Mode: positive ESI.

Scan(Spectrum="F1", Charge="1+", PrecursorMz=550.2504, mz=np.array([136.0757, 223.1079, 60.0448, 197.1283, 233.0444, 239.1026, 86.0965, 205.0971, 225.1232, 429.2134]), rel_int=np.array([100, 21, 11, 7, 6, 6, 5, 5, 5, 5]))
Ion C25H36N5O9+, likely [M+H]+ of C25H35N5O9; structure open. RT = 160 s.
Chance of each structure for C25H35N5O9 [M+H]+: CC(C)CC(NC(=O)C1CCC(=O)N1)C(=O)NC(CO)C(=O)NC(Cc1ccc(O)cc1)C(=O)NCC(=O)O (in silico) (0.12); CCC(C)C(NC(=O)C1CCC(=O)N1)C(=O)NC(CO)C(=O)NC(Cc1ccc(O)cc1)C(=O)NCC(=O)O (in silico) (0.04); something else (0.84)
Annotated peaks: 60.0448 C2H6NO+; 86.0965 C5H12N+; 136.0757 C8H10NO+; 197.1283 C10H17N2O2+; 205.0971 C11H13N2O2+; 223.1079 C11H15N2O3+; 225.1232 C11H17N2O3+; 233.0444 C12H9O5+; 239.1026 C11H15N2O4+

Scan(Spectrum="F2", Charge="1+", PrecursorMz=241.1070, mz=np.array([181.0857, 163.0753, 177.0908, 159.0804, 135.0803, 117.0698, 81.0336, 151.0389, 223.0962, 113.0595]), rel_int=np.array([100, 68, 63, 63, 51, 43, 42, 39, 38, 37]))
Ion C12H17O5+, likely [M+H]+ of C12H16O5; structure open. RT = 124 s.
Chance of each structure for C12H16O5 [M+H]+: 2-carboxyethyl-5-furanpentanoic acid, O=C(O)CCCCc1ccc(CCC(=O)O)o1 (0.11); O=C(O)CC1CCC2OC3CC2(CCC3=O)O1 (0.05); something else (0.84)
Annotated peaks: 81.0336 C5H5O+; 113.0595 C6H9O2+; 117.0698 C9H9+; 135.0803 C9H11O+; 151.0389 C8H7O3+ loss of C4H10O2; 159.0804 C11H11O+ loss of CH6O4; 163.0753 C10H11O2+ loss of C2H6O3; 177.0908 C11H13O2+ loss of CH2O2 + H2O; 181.0857 C10H13O3+ loss of C2H4O2; 223.0962 C12H15O4+ loss of H2O

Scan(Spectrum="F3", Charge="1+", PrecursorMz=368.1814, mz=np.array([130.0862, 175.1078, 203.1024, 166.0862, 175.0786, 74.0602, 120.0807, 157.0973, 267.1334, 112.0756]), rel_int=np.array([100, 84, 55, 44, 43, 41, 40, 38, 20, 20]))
Ion C17H26N3O6+, likely [M+H]+ of C17H25N3O6; structure open. Class: Polypeptides. RT = 128 s.
Chance of each structure for C17H25N3O6 [M+H]+: Thr-Thr-Phe, CC(O)C(N)C(=O)NC(C(=O)NC(Cc1ccccc1)C(=O)O)C(C)O (0.52); something else (0.48)
Annotated peaks: 74.0602 C3H8NO+; 112.0756 C6H10NO+; 120.0807 C8H10N+; 130.0862 C6H12NO2+; 157.0973 C7H13N2O2+; 166.0862 C9H12NO2+; 175.1078 C7H15N2O3+; 203.1024 C8H15N2O4+; 267.1334 C13H19N2O4+

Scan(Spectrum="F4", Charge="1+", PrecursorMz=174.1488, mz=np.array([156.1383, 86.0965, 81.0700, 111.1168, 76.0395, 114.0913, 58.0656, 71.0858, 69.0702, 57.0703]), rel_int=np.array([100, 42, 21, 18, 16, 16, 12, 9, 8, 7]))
Ion C9H20NO2+, likely [M+H]+ of C9H19NO2; structure open. RT = 141 s.
Annotated peaks: 57.0703 C4H9+; 58.0656 C3H8N+; 69.0702 C5H9+; 71.0858 C5H11+; 76.0395 C2H6NO2+ loss of C7H14; 81.0700 C6H9+ loss of C3H11NO2; 86.0965 C5H12N+ loss of C4H8O2; 111.1168 C8H15+ loss of CH5NO2; 114.0913 C6H12NO+ loss of C3H8O; 156.1383 C9H18NO+ loss of H2O

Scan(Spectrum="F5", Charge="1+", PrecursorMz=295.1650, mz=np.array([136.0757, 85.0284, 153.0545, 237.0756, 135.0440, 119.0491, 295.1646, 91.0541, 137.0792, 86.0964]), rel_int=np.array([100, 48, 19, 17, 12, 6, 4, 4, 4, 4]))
Level 3: C15H22N2O4 | [M+H]+ | H-Tyr-Leu-OH or isomer | C(C)(C)CC(NC(=O)C(N)Cc1ccc(O)cc1)C(=O)O Alternative with the same formula: H-Tyr-Ile-OH (CCC(C)C(NC(=O)C(N)Cc1ccc(O)cc1)C(=O)O). RT = 149 s.
Annotated peaks: 86.0964 C5H12N+; 91.0541 C7H7+; 119.0491 C8H7O+; 136.0757 C8H10NO+; 295.1646 C15H23N2O4+ (precursor)

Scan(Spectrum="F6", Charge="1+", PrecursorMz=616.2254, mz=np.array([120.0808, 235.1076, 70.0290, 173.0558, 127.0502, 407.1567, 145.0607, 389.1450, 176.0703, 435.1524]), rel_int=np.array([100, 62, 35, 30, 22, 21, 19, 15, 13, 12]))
Ion C28H34N5O11+, likely [M+H]+ of C28H33N5O11; structure open. Class: Polypeptides. RT = 159 s.
Chance of each structure for C28H33N5O11 [M+H]+: NC(CC(=O)O)C(=O)NCC(=O)NC(CC(=O)O)C(=O)NC(Cc1ccccc1)C(=O)NC(Cc1ccc(O)cc1)C(=O)O (in silico) (0.21); something else (0.79)
Annotated peaks: 70.0290 C3H4NO+; 120.0808 C8H10N+; 127.0502 C5H7N2O2+; 145.0607 C5H9N2O3+; 173.0558 C6H9N2O4+; 176.0703 C10H10NO2+; 235.1076 C12H15N2O3+; 407.1567 C18H23N4O7+

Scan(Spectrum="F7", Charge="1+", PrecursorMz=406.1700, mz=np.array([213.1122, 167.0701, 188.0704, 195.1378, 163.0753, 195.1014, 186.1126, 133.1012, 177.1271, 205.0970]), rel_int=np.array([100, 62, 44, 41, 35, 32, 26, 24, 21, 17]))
Composition C17H28NO10+; not identified further. RT = 118 s.
Annotated peaks: 133.1012 C10H13+; 163.0753 C10H11O2+; 167.0701 C9H11O3+; 177.1271 C12H17O+; 186.1126 C9H16NO3+; 188.0704 C11H10NO2+; 195.1014 C11H15O3+; 195.1378 C12H19O2+; 213.1122 C11H17O4+

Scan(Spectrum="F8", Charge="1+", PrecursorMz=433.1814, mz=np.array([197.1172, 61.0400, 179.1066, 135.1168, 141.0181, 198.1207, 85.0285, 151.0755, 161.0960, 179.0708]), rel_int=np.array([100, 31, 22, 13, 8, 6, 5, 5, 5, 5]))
Composition C18H29N2O10+; not identified further. This ion alone may not settle the call. RT = 147 s.
Annotated peaks: 85.0285 C4H5O2+; 135.1168 C10H15+; 141.0181 C6H5O4+; 151.0755 C9H11O2+; 161.0960 C11H13O+; 179.0708 C10H11O3+; 179.1066 C11H15O2+; 197.1172 C11H17O3+

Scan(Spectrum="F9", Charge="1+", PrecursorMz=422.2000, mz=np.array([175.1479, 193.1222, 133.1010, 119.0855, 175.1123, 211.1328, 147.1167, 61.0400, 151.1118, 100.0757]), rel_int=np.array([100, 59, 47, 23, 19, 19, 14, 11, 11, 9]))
Ion C18H32NO10+, likely [M+NH4]+ of C18H28O10; structure open. RT = 116 s.
Annotated peaks: 119.0855 C9H11+; 133.1010 C10H13+; 147.1167 C11H15+; 151.1118 C10H15O+; 175.1123 C12H15O+; 175.1479 C13H19+; 193.1222 C12H17O2+; 211.1328 C12H19O3+

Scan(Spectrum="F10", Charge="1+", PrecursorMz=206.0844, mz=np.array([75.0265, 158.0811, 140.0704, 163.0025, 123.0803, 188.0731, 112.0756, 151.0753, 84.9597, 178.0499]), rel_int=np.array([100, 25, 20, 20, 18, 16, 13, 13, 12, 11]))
Ion C8H16NO3S+, likely [M+H]+ of C8H15NO3S; structure open. RT = 121 s.
Annotated peaks: 75.0265 C3H7S+; 112.0756 C6H10NO+ loss of C2H6O2S; 123.0803 C8H11O+ loss of H5NO2S; 140.0704 C7H10NO2+ loss of CH6OS; 158.0811 C7H12NO3+ loss of CH4S; 188.0731 C8H14NO2S+ loss of H2O

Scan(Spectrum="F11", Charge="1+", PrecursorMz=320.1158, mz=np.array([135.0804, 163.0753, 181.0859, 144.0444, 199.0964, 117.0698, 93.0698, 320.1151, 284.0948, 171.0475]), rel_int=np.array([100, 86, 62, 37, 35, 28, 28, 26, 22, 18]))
Ion C13H22NO6S+, likely [M+H]+ of C13H21NO6S; structure open. RT = 144 s.
Annotated peaks: 93.0698 C7H9+; 117.0698 C9H9+; 135.0804 C9H11O+; 144.0444 C9H6NO+; 163.0753 C10H11O2+; 171.0475 C8H11O2S+; 181.0859 C10H13O3+; 199.0964 C10H15O4+; 284.0948 C13H18NO4S+ loss of 2 H2O; 320.1151 C13H22NO6S+ (precursor)

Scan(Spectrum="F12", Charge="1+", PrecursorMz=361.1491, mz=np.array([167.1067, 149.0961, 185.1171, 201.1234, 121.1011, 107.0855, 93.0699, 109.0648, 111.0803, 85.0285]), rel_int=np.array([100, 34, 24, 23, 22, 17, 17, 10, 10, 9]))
Composition C16H25O9+; not identified further. RT = 147 s.
Annotated peaks: 85.0285 C4H5O2+; 93.0699 C7H9+; 107.0855 C8H11+; 109.0648 C7H9O+; 111.0803 C7H11O+; 121.1011 C9H13+; 149.0961 C10H13O+; 167.1067 C10H15O2+; 185.1171 C10H17O3+

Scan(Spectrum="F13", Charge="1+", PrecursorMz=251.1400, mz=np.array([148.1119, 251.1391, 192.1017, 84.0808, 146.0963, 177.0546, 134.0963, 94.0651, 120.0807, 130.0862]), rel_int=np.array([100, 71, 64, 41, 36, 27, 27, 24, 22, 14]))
Composition C13H19N2O3+; not identified further. RT = 139 s.
Annotated peaks: 84.0808 C5H10N+; 94.0651 C6H8N+; 120.0807 C8H10N+; 130.0862 C6H12NO2+; 134.0963 C9H12N+; 146.0963 C10H12N+; 148.1119 C10H14N+; 177.0546 C10H9O3+ loss of C3H10N2; 192.1017 C11H14NO2+ loss of C2H5NO; 251.1391 C13H19N2O3+ (precursor)

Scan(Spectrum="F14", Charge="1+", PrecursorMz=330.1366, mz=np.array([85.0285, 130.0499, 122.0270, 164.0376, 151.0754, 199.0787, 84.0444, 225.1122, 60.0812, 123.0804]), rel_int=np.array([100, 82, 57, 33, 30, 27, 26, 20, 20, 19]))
Ion C15H24NO5S+, likely [M+H]+ of C15H23NO5S; structure open. Class: Carboxylic acids and derivatives. RT = 156 s.
Annotated peaks: 60.0812 C3H10N+; 84.0444 C4H6NO+; 85.0285 C4H5O2+; 122.0270 C3H8NO2S+; 123.0804 C8H11O+; 130.0499 C5H8NO3+; 151.0754 C9H11O2+; 164.0376 C5H10NO3S+; 199.0787 C10H15O2S+; 225.1122 C12H17O4+

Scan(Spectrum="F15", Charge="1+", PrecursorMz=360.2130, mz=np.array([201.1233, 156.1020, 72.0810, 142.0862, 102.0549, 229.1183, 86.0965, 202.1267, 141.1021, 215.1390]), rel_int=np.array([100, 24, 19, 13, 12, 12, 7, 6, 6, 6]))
Ion C16H30N3O6+, likely [M+H]+ of C16H29N3O6; structure open. RT = 153 s.
Annotated peaks: 72.0810 C4H10N+; 86.0965 C5H12N+; 102.0549 C4H8NO2+; 141.1021 C7H13N2O+; 142.0862 C7H12NO2+; 156.1020 C8H14NO2+; 201.1233 C9H17N2O3+; 215.1390 C10H19N2O3+; 229.1183 C10H17N2O4+

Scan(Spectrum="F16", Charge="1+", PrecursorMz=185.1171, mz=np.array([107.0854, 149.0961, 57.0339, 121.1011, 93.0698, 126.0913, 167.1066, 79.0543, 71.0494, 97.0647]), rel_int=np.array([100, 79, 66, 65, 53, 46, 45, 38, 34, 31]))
Composition C10H17O3+; not identified further. Possibly an in-source product of F12. RT = 148 s.
Annotated peaks: 57.0339 C3H5O+; 71.0494 C4H7O+; 79.0543 C6H7+; 93.0698 C7H9+ loss of C3H8O3; 97.0647 C6H9O+ loss of C4H8O2; 107.0854 C8H11+ loss of C2H6O3; 121.1011 C9H13+ loss of CH2O2 + H2O; 149.0961 C10H13O+ loss of 2 H2O; 167.1066 C10H15O2+ loss of H2O

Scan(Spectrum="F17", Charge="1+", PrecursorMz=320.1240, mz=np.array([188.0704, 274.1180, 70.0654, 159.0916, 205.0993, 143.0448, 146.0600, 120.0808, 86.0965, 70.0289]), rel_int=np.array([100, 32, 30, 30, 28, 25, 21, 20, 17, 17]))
Ion C15H18N3O5+, likely [M+H]+ of C15H17N3O5; structure open. Class: Carboxylic acids and derivatives. RT = 122 s.
Chance of each structure for C15H17N3O5 [M+H]+: aspartyltryptophan, NC(CC(=O)O)C(=O)NC(Cc1c[nH]c2ccccc12)C(=O)O (0.44); something else (0.56)
Annotated peaks: 70.0289 C3H4NO+; 70.0654 C4H8N+; 86.0965 C5H12N+; 120.0808 C8H10N+; 143.0448 C5H7N2O3+; 146.0600 C9H8NO+; 159.0916 C10H11N2+; 188.0704 C11H10NO2+; 274.1180 C14H16N3O3+ loss of CH2O2

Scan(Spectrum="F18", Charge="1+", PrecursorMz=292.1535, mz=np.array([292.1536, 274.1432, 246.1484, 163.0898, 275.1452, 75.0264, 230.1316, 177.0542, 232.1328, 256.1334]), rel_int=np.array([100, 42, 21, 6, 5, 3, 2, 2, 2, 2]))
Ion C16H22NO4+, likely [M+H]+ of C16H21NO4; structure open. RT = 125 s.
Chance of each structure for C16H21NO4 [M+H]+: O=C1CC2CC3C(=O)C4(O)N5CCCC13C4(C2)C(O)CC5 (0.21); O=C1C=C2C(O)(CCCN3CCC4=CCC(O)CC423)CO1 (0.04); something else (0.75)
Annotated peaks: 177.0542 C10H9O3+; 232.1328 C14H18NO2+ loss of C2H4O2; 246.1484 C15H20NO2+ loss of CH2O2; 256.1334 C16H18NO2+ loss of 2 H2O; 274.1432 C16H20NO3+ loss of H2O; 292.1536 C16H22NO4+ (precursor)

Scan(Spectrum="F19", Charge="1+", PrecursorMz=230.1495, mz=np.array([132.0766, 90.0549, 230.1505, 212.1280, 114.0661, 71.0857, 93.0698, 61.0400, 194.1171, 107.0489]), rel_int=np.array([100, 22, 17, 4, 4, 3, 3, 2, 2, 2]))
Ion C10H20N3O3+, likely [M+H]+ of C10H19N3O3; structure open. RT = 136 s.
Annotated peaks: 90.0549 C3H8NO2+; 132.0766 C4H10N3O2+ loss of C6H10O; 230.1505 C10H20N3O3+ (precursor)

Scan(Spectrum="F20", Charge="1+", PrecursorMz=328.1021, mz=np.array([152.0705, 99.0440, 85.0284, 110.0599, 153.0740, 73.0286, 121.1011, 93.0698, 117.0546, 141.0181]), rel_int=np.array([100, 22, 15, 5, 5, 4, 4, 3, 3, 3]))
Formula C14H17NO8, ion [M+H]+. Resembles Acetaminophen glucuronide (CC(=O)Nc1ccc(OC2OC(C(=O)O)C(O)C(O)C2O)cc1) but not peak for peak; possibly an isomer. RT = 129 s.
Annotated peaks: 73.0286 C3H5O2+; 85.0284 C4H5O2+; 110.0599 C6H8NO+; 141.0181 C6H5O4+; 152.0705 C8H10NO2+

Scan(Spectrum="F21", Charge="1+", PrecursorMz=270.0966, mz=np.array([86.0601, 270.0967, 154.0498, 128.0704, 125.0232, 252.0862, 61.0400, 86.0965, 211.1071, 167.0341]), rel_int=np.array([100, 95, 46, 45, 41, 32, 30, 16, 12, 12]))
Ion formula probably C12H16NO6+. RT = 126 s.
Annotated peaks: 86.0601 C4H8NO+; 86.0965 C5H12N+; 125.0232 C6H5O3+; 128.0704 C6H10NO2+; 154.0498 C7H8NO3+; 167.0341 C8H7O4+; 252.0862 C12H14NO5+ loss of H2O; 270.0967 C12H16NO6+ (precursor)

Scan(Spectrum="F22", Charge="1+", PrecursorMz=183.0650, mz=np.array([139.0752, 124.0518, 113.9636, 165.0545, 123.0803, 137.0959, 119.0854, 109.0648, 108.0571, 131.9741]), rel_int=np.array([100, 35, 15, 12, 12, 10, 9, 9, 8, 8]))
Ion C9H11O4+, likely [M+H]+ of C9H10O4; structure open. RT = 127 s.
Chance of each structure for C9H10O4 [M+H]+: Veratric acid, COc1ccc(C(=O)O)cc1OC (0.49); something else (0.51)
Annotated peaks: 109.0648 C7H9O+ loss of C2H2O3; 124.0518 C7H8O2+•; 139.0752 C8H11O2+ loss of CO2; 165.0545 C9H9O3+ loss of H2O

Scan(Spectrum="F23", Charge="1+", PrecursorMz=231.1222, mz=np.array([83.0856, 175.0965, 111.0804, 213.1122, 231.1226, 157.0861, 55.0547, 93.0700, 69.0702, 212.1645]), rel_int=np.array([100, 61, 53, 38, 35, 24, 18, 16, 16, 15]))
Level 4: C11H18O5 | [M+H]+. RT = 159 s.
Annotated peaks: 55.0547 C4H7+; 69.0702 C5H9+; 83.0856 C6H11+; 93.0700 C7H9+; 111.0804 C7H11O+; 157.0861 C8H13O3+ loss of C3H6O2; 175.0965 C8H15O4+ loss of C3H4O; 213.1122 C11H17O4+ loss of H2O; 231.1226 C11H19O5+ (precursor)

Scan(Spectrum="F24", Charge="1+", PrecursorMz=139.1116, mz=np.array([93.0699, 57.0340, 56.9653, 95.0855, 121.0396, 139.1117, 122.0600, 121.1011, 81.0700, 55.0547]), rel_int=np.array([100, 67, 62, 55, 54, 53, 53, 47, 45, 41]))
Composition C9H15O+; not identified further. RT = 157 s.
Annotated peaks: 55.0547 C4H7+ loss of C5H8O; 57.0340 C3H5O+ loss of C6H10; 81.0700 C6H9+ loss of C3H6O; 93.0699 C7H9+ loss of C2H6O; 95.0855 C7H11+ loss of C2H4O; 121.1011 C9H13+ loss of H2O; 139.1117 C9H15O+ (precursor)

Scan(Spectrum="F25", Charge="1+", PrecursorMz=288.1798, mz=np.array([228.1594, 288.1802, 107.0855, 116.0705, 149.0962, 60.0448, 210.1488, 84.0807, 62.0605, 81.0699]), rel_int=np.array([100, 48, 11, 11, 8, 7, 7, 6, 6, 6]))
Ion formula probably C14H26NO5+. RT = 150 s.
Annotated peaks: 60.0448 C2H6NO+; 62.0605 C2H8NO+; 81.0699 C6H9+; 84.0807 C5H10N+; 107.0855 C8H11+; 116.0705 C5H10NO2+; 149.0962 C10H13O+; 210.1488 C12H20NO2+ loss of C2H6O3; 228.1594 C12H22NO3+ loss of C2H4O2; 288.1802 C14H26NO5+ (precursor)

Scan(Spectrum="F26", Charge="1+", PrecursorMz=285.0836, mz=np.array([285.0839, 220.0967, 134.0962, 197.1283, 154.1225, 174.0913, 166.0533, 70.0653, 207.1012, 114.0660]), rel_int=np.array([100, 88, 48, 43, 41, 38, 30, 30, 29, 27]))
Ion C13H14N2NaO4+, likely [M+Na]+ of C13H14N2O4; structure open. Class: Indoles and derivatives. This ion alone may not settle the call. RT = 114 s.
Annotated peaks: 70.0653 C4H8N+; 134.0962 C9H12N+; 166.0533 C11H6N2+•; 174.0913 C11H12NO+; 220.0967 C12H14NO3+ loss of CNNaO; 285.0839 C13H14N2NaO4+ (precursor)

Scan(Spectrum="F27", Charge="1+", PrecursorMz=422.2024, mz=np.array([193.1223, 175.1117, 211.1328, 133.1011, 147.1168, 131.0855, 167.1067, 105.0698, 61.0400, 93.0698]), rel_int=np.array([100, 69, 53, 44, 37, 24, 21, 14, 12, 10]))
Ion C18H32NO10+, likely [M+NH4]+ of C18H28O10; structure open. RT = 149 s.
Annotated peaks: 93.0698 C7H9+; 105.0698 C8H9+; 131.0855 C10H11+; 133.1011 C10H13+; 147.1168 C11H15+; 167.1067 C10H15O2+; 175.1117 C12H15O+; 193.1223 C12H17O2+; 211.1328 C12H19O3+

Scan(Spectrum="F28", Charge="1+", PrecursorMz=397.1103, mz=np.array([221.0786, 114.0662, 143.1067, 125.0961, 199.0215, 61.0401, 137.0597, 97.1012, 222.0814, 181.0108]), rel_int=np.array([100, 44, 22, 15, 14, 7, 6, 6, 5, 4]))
Ion C16H22NaO10+, likely [M+Na]+ of C16H22O10; structure open. RT = 156 s.
Annotated peaks: 97.1012 C7H13+; 125.0961 C8H13O+; 137.0597 C8H9O2+; 143.1067 C8H15O2+; 181.0108 C6H6NaO5+; 199.0215 C6H8NaO6+; 221.0786 C10H14NaO4+

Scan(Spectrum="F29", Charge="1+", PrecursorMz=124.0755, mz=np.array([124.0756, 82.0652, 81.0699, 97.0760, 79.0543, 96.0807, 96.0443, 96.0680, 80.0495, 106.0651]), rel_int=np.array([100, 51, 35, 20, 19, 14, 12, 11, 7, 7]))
Composition C7H10NO+; not identified further. RT = 119 s.
Annotated peaks: 79.0543 C6H7+ loss of CH3NO; 80.0495 C5H6N+ loss of C2H4O; 81.0699 C6H9+ loss of HNCO; 82.0652 C5H8N+ loss of C2H2O; 96.0443 C5H6NO+ loss of C2H4; 96.0807 C6H10N+ loss of CO; 106.0651 C7H8N+ loss of H2O; 124.0756 C7H10NO+ (precursor)

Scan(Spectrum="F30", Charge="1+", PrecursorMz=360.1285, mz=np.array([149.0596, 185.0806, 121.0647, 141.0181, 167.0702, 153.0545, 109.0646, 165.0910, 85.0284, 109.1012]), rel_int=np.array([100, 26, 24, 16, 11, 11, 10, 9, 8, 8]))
Ion C15H22NO9+, likely [M+NH4]+ of C15H18O9; structure open. Class: Organooxygen compounds. RT = 115 s.
Chance of each structure for C15H18O9 [M+NH4]+: O=C(CCc1cccc(O)c1)OC1OC(C(=O)O)C(O)C(O)C1O (0.10); something else (0.90)
Annotated peaks: 85.0284 C4H5O2+; 109.0646 C7H9O+; 109.1012 C8H13+; 121.0647 C8H9O+; 141.0181 C6H5O4+; 149.0596 C9H9O2+; 153.0545 C8H9O3+; 165.0910 C10H13O2+; 167.0702 C9H11O3+; 185.0806 C9H13O4+

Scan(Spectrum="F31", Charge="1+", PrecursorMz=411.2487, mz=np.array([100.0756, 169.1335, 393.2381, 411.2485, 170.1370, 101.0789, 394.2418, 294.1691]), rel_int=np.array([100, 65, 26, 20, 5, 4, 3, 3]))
Ion formula probably C21H35N2O6+. RT = 122 s.
Annotated peaks: 100.0756 C5H10NO+; 169.1335 C9H17N2O+; 393.2381 C21H33N2O5+ loss of H2O; 411.2485 C21H35N2O6+ (precursor)

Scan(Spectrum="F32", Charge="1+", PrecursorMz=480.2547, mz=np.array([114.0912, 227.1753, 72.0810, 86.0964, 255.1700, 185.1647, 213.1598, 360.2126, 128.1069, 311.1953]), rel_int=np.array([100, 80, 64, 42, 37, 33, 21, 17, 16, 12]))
Ion C20H38N3O10+, likely [M+H]+ of C20H37N3O10; structure open. RT = 139 s.
Annotated peaks: 72.0810 C4H10N+; 86.0964 C5H12N+; 114.0912 C6H12NO+; 128.1069 C7H14NO+; 185.1647 C10H21N2O+; 213.1598 C11H21N2O2+; 227.1753 C12H23N2O2+; 255.1700 C13H23N2O3+; 311.1953 C16H27N2O4+; 360.2126 C16H30N3O6+

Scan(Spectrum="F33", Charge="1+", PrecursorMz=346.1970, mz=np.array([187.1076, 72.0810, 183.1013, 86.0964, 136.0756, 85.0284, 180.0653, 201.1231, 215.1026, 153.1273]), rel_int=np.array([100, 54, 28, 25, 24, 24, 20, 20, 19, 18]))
Ion C15H28N3O6+, likely [M+H]+ of C15H27N3O6; structure open. RT = 130 s.
Annotated peaks: 72.0810 C4H10N+; 85.0284 C4H5O2+; 86.0964 C5H12N+; 136.0756 C8H10NO+; 153.1273 C10H17O+; 180.0653 C9H10NO3+; 183.1013 C10H15O3+; 187.1076 C8H15N2O3+; 201.1231 C9H17N2O3+; 215.1026 C9H15N2O4+

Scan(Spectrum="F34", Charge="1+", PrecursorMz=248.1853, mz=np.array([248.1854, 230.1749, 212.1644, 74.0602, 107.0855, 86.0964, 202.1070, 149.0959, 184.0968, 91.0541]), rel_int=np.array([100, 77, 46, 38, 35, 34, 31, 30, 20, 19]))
Ion formula probably C12H26NO4+. RT = 129 s.
Chance of each structure for C12H25NO4 [M+H]+: 2-hexyl-6-(hydroxymethyl)piperidine-3,4,5-triol, CCCCCCC1NC(CO)C(O)C(O)C1O (0.07); 1-hexyl-2-(hydroxymethyl)piperidine-3,4,5-triol, CCCCCCN1CC(O)C(O)C(O)C1CO (0.03); CCCCCCC(O)C1NC(CO)C(O)C1O (0.03); something else (0.87)
Annotated peaks: 74.0602 C3H8NO+; 86.0964 C5H12N+; 91.0541 C7H7+; 107.0855 C8H11+; 149.0959 C10H13O+ loss of C2H13NO3; 212.1644 C12H22NO2+ loss of 2 H2O; 230.1749 C12H24NO3+ loss of H2O; 248.1854 C12H26NO4+ (precursor)

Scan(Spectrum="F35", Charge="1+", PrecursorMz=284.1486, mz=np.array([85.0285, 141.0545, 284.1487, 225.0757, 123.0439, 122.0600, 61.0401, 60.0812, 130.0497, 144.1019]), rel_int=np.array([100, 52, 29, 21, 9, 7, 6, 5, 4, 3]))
Ion formula probably C14H22NO5+. This ion alone may not settle the call. RT = 143 s.
Annotated peaks: 60.0812 C3H10N+; 85.0285 C4H5O2+; 122.0600 C7H8NO+; 123.0439 C7H7O2+; 141.0545 C7H9O3+; 225.0757 C11H13O5+ loss of C3H9N; 284.1487 C14H22NO5+ (precursor)

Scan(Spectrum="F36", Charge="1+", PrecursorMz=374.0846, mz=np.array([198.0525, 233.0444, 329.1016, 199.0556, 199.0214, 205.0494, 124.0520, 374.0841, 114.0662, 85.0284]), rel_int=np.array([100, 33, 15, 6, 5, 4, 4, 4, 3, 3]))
Ion C16H17NNaO8+, likely [M+Na]+ of C16H17NO8; structure open. This ion alone may not settle the call. RT = 153 s.
Annotated peaks: 198.0525 C10H9NNaO2+; 199.0214 C6H8NaO6+; 205.0494 C11H9O4+; 233.0444 C12H9O5+; 374.0841 C16H17NNaO8+ (precursor)

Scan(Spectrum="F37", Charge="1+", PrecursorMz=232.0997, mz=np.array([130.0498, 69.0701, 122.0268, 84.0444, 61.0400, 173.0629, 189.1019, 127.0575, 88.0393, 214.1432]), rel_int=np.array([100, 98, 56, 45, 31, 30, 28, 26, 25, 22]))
Ion C10H18NO3S+, likely [M+H]+ of C10H17NO3S; structure open. RT = 128 s.
Annotated peaks: 69.0701 C5H9+; 84.0444 C4H6NO+; 88.0393 C3H6NO2+; 122.0268 C3H8NO2S+; 127.0575 C7H11S+; 130.0498 C5H8NO3+; 173.0629 C8H13O2S+ loss of C2H5NO

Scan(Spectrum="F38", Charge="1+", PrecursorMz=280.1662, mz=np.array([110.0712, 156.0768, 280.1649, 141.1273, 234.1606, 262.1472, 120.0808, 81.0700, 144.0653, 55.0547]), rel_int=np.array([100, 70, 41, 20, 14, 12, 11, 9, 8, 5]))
Tentative: FA 8:1 amide of histidine (C14H21N3O3, [M+H]+). RT = 155 s.
Annotated peaks: 55.0547 C4H7+; 81.0700 C6H9+; 110.0712 C5H8N3+; 120.0808 C8H10N+; 141.1273 C9H17O+; 144.0653 C6H10NO3+; 156.0768 C6H10N3O2+; 234.1606 C13H20N3O+ loss of CH2O2; 280.1649 C14H22N3O3+ (precursor)

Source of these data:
Sample origin: Homo sapiens
Instrument: Q Exactive
Preparation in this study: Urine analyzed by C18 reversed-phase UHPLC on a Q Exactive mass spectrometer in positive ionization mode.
Method: C18 RP-UHPLC positive mode, Q Exactive
Clinical group: type 1 diabetes
Material: urine
Dataset: SEED Grants - - Urine
Tags: GNPS, Urine, SEED Grants, Metabolomics
Repository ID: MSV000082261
